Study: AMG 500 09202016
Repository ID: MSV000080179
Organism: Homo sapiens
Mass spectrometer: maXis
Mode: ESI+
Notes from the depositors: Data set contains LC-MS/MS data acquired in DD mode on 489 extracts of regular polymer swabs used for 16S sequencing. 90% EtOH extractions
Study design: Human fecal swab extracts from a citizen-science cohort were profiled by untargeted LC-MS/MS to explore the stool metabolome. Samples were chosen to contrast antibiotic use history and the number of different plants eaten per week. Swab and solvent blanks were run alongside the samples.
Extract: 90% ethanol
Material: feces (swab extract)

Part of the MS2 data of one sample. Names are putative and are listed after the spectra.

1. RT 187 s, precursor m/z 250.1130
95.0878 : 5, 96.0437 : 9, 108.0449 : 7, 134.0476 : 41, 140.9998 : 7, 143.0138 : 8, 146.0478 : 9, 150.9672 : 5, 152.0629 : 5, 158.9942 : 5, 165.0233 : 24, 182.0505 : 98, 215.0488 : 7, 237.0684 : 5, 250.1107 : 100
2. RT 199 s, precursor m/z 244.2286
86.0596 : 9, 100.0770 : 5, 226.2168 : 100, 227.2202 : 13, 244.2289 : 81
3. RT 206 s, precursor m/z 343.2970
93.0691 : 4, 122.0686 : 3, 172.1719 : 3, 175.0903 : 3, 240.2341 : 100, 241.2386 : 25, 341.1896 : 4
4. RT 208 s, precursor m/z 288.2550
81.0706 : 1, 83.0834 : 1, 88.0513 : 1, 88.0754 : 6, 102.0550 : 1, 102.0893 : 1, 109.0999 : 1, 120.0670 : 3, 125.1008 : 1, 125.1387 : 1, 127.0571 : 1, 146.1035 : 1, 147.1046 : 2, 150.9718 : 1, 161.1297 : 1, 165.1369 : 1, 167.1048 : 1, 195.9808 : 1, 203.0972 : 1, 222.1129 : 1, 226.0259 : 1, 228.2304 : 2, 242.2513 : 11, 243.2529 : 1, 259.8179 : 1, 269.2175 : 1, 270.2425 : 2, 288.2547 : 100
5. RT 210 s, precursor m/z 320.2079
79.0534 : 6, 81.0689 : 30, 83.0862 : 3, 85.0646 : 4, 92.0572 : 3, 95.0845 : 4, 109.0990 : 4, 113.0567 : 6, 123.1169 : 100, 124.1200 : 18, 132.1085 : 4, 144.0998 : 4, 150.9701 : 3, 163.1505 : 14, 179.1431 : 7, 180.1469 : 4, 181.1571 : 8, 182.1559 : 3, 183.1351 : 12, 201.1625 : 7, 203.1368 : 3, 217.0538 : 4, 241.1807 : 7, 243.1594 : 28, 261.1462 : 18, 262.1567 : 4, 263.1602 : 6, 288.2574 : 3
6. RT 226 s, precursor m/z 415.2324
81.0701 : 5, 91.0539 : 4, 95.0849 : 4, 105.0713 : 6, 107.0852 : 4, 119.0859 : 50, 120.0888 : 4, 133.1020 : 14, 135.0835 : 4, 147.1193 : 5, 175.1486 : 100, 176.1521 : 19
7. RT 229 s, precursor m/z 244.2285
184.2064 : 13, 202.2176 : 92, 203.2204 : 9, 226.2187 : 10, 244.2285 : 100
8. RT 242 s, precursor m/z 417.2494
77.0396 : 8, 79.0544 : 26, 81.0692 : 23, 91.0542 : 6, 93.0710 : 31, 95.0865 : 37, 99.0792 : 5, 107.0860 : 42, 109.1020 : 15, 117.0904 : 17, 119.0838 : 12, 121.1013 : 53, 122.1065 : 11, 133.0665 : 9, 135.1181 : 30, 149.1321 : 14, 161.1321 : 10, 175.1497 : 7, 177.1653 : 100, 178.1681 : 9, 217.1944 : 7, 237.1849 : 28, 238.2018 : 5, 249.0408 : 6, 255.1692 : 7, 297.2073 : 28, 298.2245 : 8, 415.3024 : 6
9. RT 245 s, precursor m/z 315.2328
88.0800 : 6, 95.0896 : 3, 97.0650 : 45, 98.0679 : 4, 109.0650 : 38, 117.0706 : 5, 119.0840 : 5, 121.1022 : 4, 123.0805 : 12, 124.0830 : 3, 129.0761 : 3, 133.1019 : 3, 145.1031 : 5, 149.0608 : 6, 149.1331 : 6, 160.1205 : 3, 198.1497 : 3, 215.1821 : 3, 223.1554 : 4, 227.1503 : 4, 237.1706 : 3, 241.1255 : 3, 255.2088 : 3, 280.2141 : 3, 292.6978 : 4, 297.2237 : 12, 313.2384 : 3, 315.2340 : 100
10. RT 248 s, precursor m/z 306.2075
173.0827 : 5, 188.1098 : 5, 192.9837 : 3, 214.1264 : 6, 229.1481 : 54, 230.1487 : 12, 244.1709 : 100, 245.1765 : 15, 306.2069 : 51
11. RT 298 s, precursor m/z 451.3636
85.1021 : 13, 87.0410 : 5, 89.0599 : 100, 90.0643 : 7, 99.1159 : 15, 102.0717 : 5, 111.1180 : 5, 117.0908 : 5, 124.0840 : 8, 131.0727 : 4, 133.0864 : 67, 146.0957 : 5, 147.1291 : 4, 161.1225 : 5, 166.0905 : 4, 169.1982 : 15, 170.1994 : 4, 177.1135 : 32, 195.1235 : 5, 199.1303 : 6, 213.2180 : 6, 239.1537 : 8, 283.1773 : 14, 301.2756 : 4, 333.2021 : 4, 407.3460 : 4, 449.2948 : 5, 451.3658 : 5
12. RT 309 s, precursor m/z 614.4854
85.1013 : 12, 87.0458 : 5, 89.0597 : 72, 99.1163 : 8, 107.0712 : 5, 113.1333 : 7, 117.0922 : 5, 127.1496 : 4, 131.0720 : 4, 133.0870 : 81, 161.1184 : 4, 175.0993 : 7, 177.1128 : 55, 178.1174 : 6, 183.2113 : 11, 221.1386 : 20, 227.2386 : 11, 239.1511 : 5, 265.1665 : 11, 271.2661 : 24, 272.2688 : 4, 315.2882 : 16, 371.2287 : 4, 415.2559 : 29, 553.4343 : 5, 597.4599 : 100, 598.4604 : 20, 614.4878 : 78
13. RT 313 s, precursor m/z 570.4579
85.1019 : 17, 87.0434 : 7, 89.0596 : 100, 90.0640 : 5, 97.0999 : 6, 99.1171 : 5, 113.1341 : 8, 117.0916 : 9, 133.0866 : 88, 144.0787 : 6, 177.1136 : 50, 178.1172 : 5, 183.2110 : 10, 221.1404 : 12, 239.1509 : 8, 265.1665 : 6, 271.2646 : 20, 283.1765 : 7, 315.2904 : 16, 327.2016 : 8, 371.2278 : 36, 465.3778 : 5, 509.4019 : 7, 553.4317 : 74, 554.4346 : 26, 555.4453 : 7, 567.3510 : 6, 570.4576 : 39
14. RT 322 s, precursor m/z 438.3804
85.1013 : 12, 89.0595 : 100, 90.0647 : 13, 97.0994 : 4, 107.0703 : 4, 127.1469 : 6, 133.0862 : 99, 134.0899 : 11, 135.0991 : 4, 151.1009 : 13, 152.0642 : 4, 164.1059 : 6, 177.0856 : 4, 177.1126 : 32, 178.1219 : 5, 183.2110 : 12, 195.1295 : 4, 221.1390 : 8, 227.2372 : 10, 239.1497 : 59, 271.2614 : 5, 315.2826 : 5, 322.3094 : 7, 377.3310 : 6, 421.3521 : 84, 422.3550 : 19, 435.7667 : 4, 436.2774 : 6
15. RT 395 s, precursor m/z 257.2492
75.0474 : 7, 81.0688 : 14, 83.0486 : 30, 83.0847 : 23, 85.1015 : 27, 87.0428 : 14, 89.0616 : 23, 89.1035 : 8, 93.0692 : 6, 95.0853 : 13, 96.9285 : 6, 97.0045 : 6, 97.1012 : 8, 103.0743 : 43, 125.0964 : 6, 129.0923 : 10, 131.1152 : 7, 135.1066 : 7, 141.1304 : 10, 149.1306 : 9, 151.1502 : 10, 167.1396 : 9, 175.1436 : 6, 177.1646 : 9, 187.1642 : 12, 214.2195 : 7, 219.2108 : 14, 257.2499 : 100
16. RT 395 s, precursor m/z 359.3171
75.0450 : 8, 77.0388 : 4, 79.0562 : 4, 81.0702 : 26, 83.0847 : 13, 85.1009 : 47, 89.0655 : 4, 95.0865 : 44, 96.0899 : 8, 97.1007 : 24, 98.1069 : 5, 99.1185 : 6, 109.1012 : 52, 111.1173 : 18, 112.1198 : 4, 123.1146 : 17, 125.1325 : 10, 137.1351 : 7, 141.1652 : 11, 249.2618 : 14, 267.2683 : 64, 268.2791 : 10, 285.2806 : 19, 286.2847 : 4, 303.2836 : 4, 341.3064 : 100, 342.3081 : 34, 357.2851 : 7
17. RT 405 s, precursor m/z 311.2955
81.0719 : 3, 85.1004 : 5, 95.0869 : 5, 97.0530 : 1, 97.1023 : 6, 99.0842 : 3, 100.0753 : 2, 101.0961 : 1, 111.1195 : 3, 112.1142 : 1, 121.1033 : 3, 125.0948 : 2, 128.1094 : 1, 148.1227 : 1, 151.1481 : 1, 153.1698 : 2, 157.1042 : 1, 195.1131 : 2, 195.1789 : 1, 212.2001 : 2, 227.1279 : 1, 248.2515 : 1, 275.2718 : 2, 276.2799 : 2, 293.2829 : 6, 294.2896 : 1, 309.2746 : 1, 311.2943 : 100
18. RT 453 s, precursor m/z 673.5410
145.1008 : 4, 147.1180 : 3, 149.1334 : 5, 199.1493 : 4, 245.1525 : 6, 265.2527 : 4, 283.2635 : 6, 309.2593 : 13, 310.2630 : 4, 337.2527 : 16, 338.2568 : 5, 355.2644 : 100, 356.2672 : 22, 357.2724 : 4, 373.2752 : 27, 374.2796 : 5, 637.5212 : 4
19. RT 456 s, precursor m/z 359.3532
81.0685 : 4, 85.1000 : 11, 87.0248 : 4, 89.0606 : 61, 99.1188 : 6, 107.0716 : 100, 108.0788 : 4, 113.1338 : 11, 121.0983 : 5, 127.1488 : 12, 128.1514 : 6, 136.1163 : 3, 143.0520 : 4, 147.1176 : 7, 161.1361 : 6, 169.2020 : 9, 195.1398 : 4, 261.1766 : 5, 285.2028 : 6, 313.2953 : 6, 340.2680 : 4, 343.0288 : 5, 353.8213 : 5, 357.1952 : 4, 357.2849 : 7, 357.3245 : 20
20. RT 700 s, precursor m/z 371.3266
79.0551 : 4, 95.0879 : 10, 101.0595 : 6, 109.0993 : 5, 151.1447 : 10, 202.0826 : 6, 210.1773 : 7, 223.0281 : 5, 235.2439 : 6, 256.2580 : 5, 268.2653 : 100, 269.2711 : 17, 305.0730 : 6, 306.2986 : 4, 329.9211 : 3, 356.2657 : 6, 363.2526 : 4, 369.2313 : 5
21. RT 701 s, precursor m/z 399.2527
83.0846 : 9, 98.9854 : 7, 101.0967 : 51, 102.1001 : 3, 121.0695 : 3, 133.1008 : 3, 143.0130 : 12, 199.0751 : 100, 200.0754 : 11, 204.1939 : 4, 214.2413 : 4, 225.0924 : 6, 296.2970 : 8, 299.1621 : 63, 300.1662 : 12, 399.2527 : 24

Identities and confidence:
1 (250.1130): Ion C11H16N5S+, likely [M+H]+ of C11H15N5S; structure open. Class: Imidazopyrimidines.
Structure candidates for C11H15N5S [M+H]+, most likely first: 34% N-(3-methylbut-2-enyl)-2-methylsulfanyl-7H-purin-6-amine, CSc1nc(NCC=C(C)C)c2[nH]cnc2n1 | 66% not listed
Peak assignments: 134.0476 C5H4N5+ | 146.0478 C6H4N5+ | 165.0233 C6H5N4S+ (C5H11N lost) | 182.0505 C6H8N5S+ (C5H8 lost) | 250.1107 C11H16N5S+ (precursor)
2 (244.2286): Ion C14H30NO2+, likely [M+H]+ of C14H29NO2; structure open.
Peak assignments: 86.0596 C4H8NO+ | 100.0770 C5H10NO+ | 226.2168 C14H28NO+ (H2O lost) | 244.2289 C14H30NO2+ (precursor)
3 (343.2970): Ion formula C19H39N2O3+; adduct and structure open.
Peak assignments: 93.0691 C7H9+ | 240.2341 C15H30NO+
4 (288.2550): Ion C16H34NO3+, likely [M+H]+ of C16H33NO3; structure open.
Structure candidates for C16H33NO3 [M+H]+, most likely first: 12% 2-[dodecyl(2-hydroxyethyl)amino]acetic acid, CCCCCCCCCCCCN(CCO)CC(=O)O | 88% not listed
Peak assignments: 81.0706 C6H9+ | 88.0754 C4H10NO+ | 102.0550 C4H8NO2+ | 109.0999 C8H13+ | 120.0670 C4H10NO3+ | 242.2513 C15H32NO+ (CH2O2 lost) | 270.2425 C16H32NO2+ (H2O lost) | 288.2547 C16H34NO3+ (precursor)
5 (320.2079): Ion C15H30NO6+, likely [M+NH4]+ of C15H26O6; structure open.
Peak assignments: 79.0534 C6H7+ | 81.0689 C6H9+ | 123.1169 C9H15+ | 179.1431 C12H19O+ | 241.1807 C14H25O3+ (CH5NO3 lost) | 243.1594 C13H23O4+ (C2H7NO2 lost)
6 (415.2324): Ion C21H35O8+, likely [M+H]+ of C21H34O8; structure open.
Structure candidates for C21H34O8 [M+H]+, most likely first: 11% CC(=O)OC(C)C=CC1=C(C)CC(OC2OC(CO)C(O)C(O)C2O)CC1(C)C (in silico) | 89% not listed
Peak assignments: 81.0701 C6H9+ | 95.0849 C7H11+ | 105.0713 C8H9+ | 119.0859 C9H11+ | 133.1020 C10H13+ | 175.1486 C13H19+
7 (244.2285): Ion C14H30NO2+, likely [M+H]+ of C14H29NO2; structure open.
Structure candidates for C14H29NO2 [M+H]+, most likely first: 21% CCCCCCCCCCN(CCO)C(C)=O (in silico) | 79% not listed
Peak assignments: 184.2064 C12H26N+ (C2H4O2 lost) | 202.2176 C12H28NO+ (C2H2O lost) | 226.2187 C14H28NO+ (H2O lost) | 244.2285 C14H30NO2+ (precursor)
8 (417.2494): Ion C21H37O8+, likely [M+H]+ of C21H36O8; structure open.
Peak assignments: 77.0396 C6H5+ | 79.0544 C6H7+ | 81.0692 C6H9+ | 91.0542 C7H7+ | 93.0710 C7H9+ | 95.0865 C7H11+ | 99.0792 C6H11O+ | 107.0860 C8H11+ | 109.1020 C8H13+ | 117.0904 C6H13O2+ | 121.1013 C9H13+ | 133.0665 C9H9O+ | 135.1181 C10H15+ | 149.1321 C11H17+ | 161.1321 C12H17+ | 175.1497 C13H19+ | 177.1653 C13H21+ | 217.1944 C16H25+ | 237.1849 C15H25O2+ | 297.2073 C17H29O4+
9 (315.2328): Ion formula C21H31O2+; adduct and structure open.
Peak assignments: 97.0650 C6H9O+ | 109.0650 C7H9O+ | 117.0706 C9H9+ | 121.1022 C9H13+ | 123.0805 C8H11O+ | 133.1019 C10H13+ | 145.1031 C11H13+ | 149.0608 C9H9O2+ | 149.1331 C11H17+ | 215.1821 C16H23+ | 297.2237 C21H29O+ (H2O lost) | 315.2340 C21H31O2+ (precursor)
10 (306.2075): Ion C18H28NO3+, likely [M+H]+ of C18H27NO3; structure open.
Peak assignments: 244.1709 C16H22NO+ (C2H6O2 lost) | 306.2069 C18H28NO3+ (precursor)
11 (451.3636): Ion formula C24H51O7+; adduct and structure open. Class: Organooxygen compounds.
Peak assignments: 85.1021 C6H13+ | 99.1159 C7H15+ | 111.1180 C8H15+ | 117.0908 C6H13O2+ | 195.1235 C8H19O5+ | 283.1773 C12H27O7+ | 451.3658 C24H51O7+ (precursor)
12 (614.4854): Ion formula C31H68NO10+; adduct and structure open.
Peak assignments: 85.1013 C6H13+ | 87.0458 C4H7O2+ | 89.0597 C4H9O2+ | 99.1163 C7H15+ | 107.0712 C4H11O3+ | 113.1333 C8H17+ | 117.0922 C6H13O2+ | 127.1496 C9H19+ | 131.0720 C6H11O3+ | 133.0870 C6H13O3+ | 161.1184 C8H17O3+ | 177.1128 C8H17O4+ | 183.2113 C13H27+ | 221.1386 C10H21O5+ | 227.2386 C15H31O+ | 239.1511 C10H23O6+ | 265.1665 C12H25O6+ | 271.2661 C17H35O2+ | 315.2882 C19H39O3+ | 371.2287 C16H35O9+ | 415.2559 C18H39O10+ | 553.4343 C29H61O9+ (C2H7NO lost) | 597.4599 C31H65O10+ (NH3 lost) | 614.4878 C31H68NO10+ (precursor)
13 (570.4579): Ion C29H64NO9+, likely [M+NH4]+ of C29H60O9; structure open.
Structure candidates for C29H60O9 [M+NH4]+, most likely first: 33% CCCCCCCCCCCCCOCCOCCOCCOCCOCCOCCOCCOCCO | 7% CC(C)CCCCCCCCCCOCCOCCOCCOCCOCCOCCOCCOCCO | 60% not listed
Peak assignments: 85.1019 C6H13+ | 87.0434 C4H7O2+ | 89.0596 C4H9O2+ | 97.0999 C7H13+ | 99.1171 C7H15+ | 113.1341 C8H17+ | 117.0916 C6H13O2+ | 133.0866 C6H13O3+ | 177.1136 C8H17O4+ | 183.2110 C13H27+ | 221.1404 C10H21O5+ | 239.1509 C10H23O6+ | 265.1665 C12H25O6+ | 271.2646 C17H35O2+ | 283.1765 C12H27O7+ | 327.2016 C14H31O8+ | 371.2278 C16H35O9+ | 465.3778 C25H53O7+ | 509.4019 C27H57O8+ (C2H7NO lost) | 553.4317 C29H61O9+ (NH3 lost) | 570.4576 C29H64NO9+ (precursor)
14 (438.3804): Ion C23H52NO6+, likely [M+NH4]+ of C23H48O6; structure open.
Structure candidates for C23H48O6 [M+NH4]+, most likely first: 30% 2-[2-[2-[2-(2-tridecoxyethoxy)ethoxy]ethoxy]ethoxy]ethanol, CCCCCCCCCCCCCOCCOCCOCCOCCOCCO | 70% not listed
Peak assignments: 85.1013 C6H13+ | 107.0703 C4H11O3+ | 127.1469 C9H19+ | 164.1059 C10H14NO+ | 178.1219 C11H16NO+ | 183.2110 C13H27+ | 227.2372 C15H31O+ | 239.1497 C10H23O6+ | 322.3094 C21H40NO+ | 377.3310 C21H45O5+ (C2H7NO lost) | 421.3521 C23H49O6+ (NH3 lost)
15 (257.2492): Ion formula C16H33O2+; adduct and structure open. Class: Fatty Acyls.
Structure candidates for C16H32O2 [M+H]+, most likely first: 10% Methyl pentadecanoate, CCCCCCCCCCCCCCC(=O)OC | 5% 10,13-dimethyltetradecanoic acid, CC(C)CCC(C)CCCCCCCCC(=O)O | 85% not listed
Peak assignments: 81.0688 C6H9+ | 83.0486 C5H7O+ | 83.0847 C6H11+ | 85.1015 C6H13+ | 87.0428 C4H7O2+ | 93.0692 C7H9+ | 95.0853 C7H11+ | 97.1012 C7H13+ | 103.0743 C5H11O2+ | 125.0964 C8H13O+ | 129.0923 C7H13O2+ | 177.1646 C13H21+ (C3H12O2 lost) | 257.2499 C16H33O2+ (precursor)
16 (359.3171): Level 3: C21H42O4 | [M+H]+ | MG 18:0 or isomer.
Peak assignments: 75.0450 C3H7O2+ | 81.0702 C6H9+ | 83.0847 C6H11+ | 85.1009 C6H13+ | 95.0865 C7H11+ | 97.1007 C7H13+ | 99.1185 C7H15+ | 109.1012 C8H13+ | 111.1173 C8H15+ | 125.1325 C9H17+ | 267.2683 C18H35O+ (C3H8O3 lost) | 285.2806 C18H37O2+ (C3H6O2 lost) | 341.3064 C21H41O3+ (H2O lost)
17 (311.2955): Ion formula C20H39O2+; adduct and structure open.
Peak assignments: 81.0719 C6H9+ | 85.1004 C6H13+ | 95.0869 C7H11+ | 97.1023 C7H13+ | 101.0961 C6H13O+ | 121.1033 C9H13+ | 125.0948 C8H13O+ | 151.1481 C11H19+ | 275.2718 C20H35+ (2 H2O lost) | 293.2829 C20H37O+ (H2O lost) | 311.2943 C20H39O2+ (precursor)
18 (673.5410): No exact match. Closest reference: *OC1CCC2(C)C(C1)CC(O)C1C2CC(O)C2(C)C(C(C)CCC(=O)O)CCC12 with * = one 22:2 acyl chain ([M+H]+ 727.5871), shifted by -54.0470 (-C4H6). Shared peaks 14, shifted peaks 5. Formula C42H72O6, [M+H]+. The scaffold is a hypothesis.
Peak assignments: 145.1008 C11H13+ | 147.1180 C11H15+ | 149.1334 C11H17+ | 199.1493 C15H19+ | 245.1525 C16H21O2+ | 265.2527 C18H33O+ | 283.2635 C18H35O2+ | 337.2527 C24H33O+ | 355.2644 C24H35O2+ | 373.2752 C24H37O3+ | 637.5212 C42H69O4+ (2 H2O lost)
19 (359.3532): Ion C22H47O3+, likely [M+H]+ of C22H46O3; structure open.
Structure candidates for C22H46O3 [M+H]+, most likely first: 42% 2-(2-octadecoxyethoxy)ethanol, CCCCCCCCCCCCCCCCCCOCCOCCO | 6% 2-[2-(16-methylheptadecoxy)ethoxy]ethanol, CC(C)CCCCCCCCCCCCCCCOCCOCCO | 52% not listed
Peak assignments: 81.0685 C6H9+ | 85.1000 C6H13+ | 99.1188 C7H15+ | 107.0716 C4H11O3+ | 113.1338 C8H17+ | 127.1488 C9H19+
20 (371.3266): Ion formula C21H43N2O3+; adduct and structure open.
Peak assignments: 79.0551 C6H7+ | 101.0595 C5H9O2+ | 235.2439 C17H31+ | 268.2653 C17H34NO+
21 (399.2527): Formula C18H39O7P, ion [M+H]+. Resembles Tri(butoxyethyl)phosphate (CCCCOCCOP(=O)(OCCOCCCC)OCCOCCCC) but not peak for peak; possibly an isomer.
Peak assignments: 83.0846 C6H11+ | 98.9854 H4O4P+ | 101.0967 C6H13O+ | 299.1621 C12H28O6P+ | 399.2527 C18H40O7P+ (precursor)
